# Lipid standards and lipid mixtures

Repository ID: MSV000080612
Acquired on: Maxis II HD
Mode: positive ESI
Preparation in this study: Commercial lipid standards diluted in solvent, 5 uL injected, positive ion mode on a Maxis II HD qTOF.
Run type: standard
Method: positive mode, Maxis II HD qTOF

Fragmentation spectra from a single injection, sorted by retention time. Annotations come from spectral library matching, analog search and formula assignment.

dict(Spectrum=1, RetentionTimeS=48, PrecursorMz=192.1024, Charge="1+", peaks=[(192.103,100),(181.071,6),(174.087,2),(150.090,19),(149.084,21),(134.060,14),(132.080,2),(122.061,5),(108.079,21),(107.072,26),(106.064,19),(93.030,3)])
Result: Composition C11H14NO2+; not identified further.

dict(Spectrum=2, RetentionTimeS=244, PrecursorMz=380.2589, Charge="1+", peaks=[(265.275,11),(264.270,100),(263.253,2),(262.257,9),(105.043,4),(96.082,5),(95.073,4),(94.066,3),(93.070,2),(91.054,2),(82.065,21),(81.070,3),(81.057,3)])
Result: [M+H]+ of SPBP 18:1;O2, C18H38NO5P; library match, given at the level the spectrum supports. The places of the oxygens and of any double bond are not determined.

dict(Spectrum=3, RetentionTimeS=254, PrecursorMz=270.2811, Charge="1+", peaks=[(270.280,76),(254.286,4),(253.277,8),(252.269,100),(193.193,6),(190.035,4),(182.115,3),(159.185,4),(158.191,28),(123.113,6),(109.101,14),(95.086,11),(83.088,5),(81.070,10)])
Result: Likely formula C17H35NO ([M+H]+, ion C17H36NO+).

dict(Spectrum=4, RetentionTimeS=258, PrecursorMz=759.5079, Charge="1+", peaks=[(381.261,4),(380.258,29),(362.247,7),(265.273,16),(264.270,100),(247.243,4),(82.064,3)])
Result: Composition C36H77N2O10P2+; not identified further.

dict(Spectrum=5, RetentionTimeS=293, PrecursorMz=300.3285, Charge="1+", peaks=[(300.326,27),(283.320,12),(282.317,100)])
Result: Likely formula C19H41NO ([M+H]+, ion C19H42NO+).
Candidates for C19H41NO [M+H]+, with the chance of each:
0.12 1-aminononadecan-2-ol, CCCCCCCCCCCCCCCCCC(O)CN
0.88 something else

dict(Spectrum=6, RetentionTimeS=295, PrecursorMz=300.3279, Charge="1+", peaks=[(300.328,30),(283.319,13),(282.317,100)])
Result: Composition C19H42NO+; not identified further.

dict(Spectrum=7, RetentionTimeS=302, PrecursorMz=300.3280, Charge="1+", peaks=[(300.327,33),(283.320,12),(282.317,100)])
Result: Composition C19H42NO+; not identified further.
Candidates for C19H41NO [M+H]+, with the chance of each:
0.13 18-(methylamino)octadecan-7-ol, CCCCCCC(O)CCCCCCCCCCCNC
0.87 something else

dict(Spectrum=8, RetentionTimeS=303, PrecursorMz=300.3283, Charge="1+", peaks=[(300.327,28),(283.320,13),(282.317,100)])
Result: Likely formula C19H41NO ([M+H]+, ion C19H42NO+).
Candidates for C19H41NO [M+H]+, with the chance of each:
0.12 1-aminononadecan-2-ol, CCCCCCCCCCCCCCCCCC(O)CN
0.88 something else

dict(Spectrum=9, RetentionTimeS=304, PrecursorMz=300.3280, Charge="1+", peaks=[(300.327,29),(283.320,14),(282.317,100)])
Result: Composition C19H42NO+; not identified further.

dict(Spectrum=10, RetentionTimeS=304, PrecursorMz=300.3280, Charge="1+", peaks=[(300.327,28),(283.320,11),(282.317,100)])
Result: Composition C19H42NO+; not identified further.

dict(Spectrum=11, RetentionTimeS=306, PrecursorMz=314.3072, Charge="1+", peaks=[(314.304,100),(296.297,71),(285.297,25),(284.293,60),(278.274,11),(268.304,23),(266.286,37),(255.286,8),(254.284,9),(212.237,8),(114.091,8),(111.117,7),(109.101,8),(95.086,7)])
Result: C19H39NO2, [M+H]+: SPB 19:1;O2 or an isomer (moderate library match).

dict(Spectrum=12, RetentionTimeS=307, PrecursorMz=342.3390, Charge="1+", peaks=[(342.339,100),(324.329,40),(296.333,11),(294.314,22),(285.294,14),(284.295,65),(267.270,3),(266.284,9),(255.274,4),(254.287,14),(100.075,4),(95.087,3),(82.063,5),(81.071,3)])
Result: Likely formula C21H43NO2 ([M+H]+, ion C21H44NO2+).

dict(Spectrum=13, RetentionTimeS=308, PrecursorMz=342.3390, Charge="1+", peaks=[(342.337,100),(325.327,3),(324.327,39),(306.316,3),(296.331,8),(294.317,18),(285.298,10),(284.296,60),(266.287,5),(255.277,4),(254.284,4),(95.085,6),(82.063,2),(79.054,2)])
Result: Likely formula C21H43NO2 ([M+H]+, ion C21H44NO2+).

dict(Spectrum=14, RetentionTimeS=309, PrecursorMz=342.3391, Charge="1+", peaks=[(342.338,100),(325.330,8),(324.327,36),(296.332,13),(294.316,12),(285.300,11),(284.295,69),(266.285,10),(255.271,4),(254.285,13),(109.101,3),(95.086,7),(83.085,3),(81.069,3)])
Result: Level 3: related to SPB 19:1;O2, with +C2H4 (+28.0313 Da). Likely C21H43NO2, observed as [M+H]+. The scaffold is a hypothesis.

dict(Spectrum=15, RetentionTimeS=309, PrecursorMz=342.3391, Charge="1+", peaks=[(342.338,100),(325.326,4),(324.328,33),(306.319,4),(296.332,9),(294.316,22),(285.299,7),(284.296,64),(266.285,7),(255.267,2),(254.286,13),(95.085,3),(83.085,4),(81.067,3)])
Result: Level 3: related to SPB 19:1;O2, with +C2H4 (+28.0313 Da). That gives C21H43NO2 ([M+H]+). The formula is firmer than the structure.

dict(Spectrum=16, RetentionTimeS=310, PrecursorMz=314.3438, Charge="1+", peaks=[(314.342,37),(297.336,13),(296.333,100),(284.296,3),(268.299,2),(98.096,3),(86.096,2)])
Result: Likely formula C20H43NO ([M+H]+, ion C20H44NO+).

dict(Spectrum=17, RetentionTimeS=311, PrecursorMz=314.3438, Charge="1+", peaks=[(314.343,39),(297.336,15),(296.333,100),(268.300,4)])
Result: Likely formula C20H43NO ([M+H]+, ion C20H44NO+).
Candidates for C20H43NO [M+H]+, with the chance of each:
0.07 3-amino-2-methylnonadecan-4-ol, CCCCCCCCCCCCCCCC(O)C(N)C(C)C
0.03 18-(dimethylamino)octadecan-7-ol, CCCCCCC(O)CCCCCCCCCCCN(C)C
0.90 something else

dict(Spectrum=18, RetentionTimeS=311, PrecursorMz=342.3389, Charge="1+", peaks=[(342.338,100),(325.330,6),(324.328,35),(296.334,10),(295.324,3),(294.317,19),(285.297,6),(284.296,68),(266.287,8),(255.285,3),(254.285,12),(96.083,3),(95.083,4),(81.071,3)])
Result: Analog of SPB 19:1;O2; mass difference +28.0313, +C2H4. So [M+H]+ of C21H43NO2. Reads as C2H4 more (chain two carbons longer, or two methyls). Treat the relationship as a lead only.

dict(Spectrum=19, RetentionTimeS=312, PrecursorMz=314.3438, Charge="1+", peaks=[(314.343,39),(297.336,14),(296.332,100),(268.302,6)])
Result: Likely formula C20H43NO ([M+H]+, ion C20H44NO+).

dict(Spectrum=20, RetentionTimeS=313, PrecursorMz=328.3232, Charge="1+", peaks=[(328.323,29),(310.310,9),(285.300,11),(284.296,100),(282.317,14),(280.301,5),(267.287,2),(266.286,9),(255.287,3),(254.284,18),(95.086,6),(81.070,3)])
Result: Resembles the [M+H]+ spectrum of SPB 19:1;O2 (m/z 314.3054); the precursor differs by +CH2. Ion C20H42NO2+, neutral C20H41NO2. Probably one more CH2 (methylated form or homolog); the site is not known. Treat the relationship as a lead only.
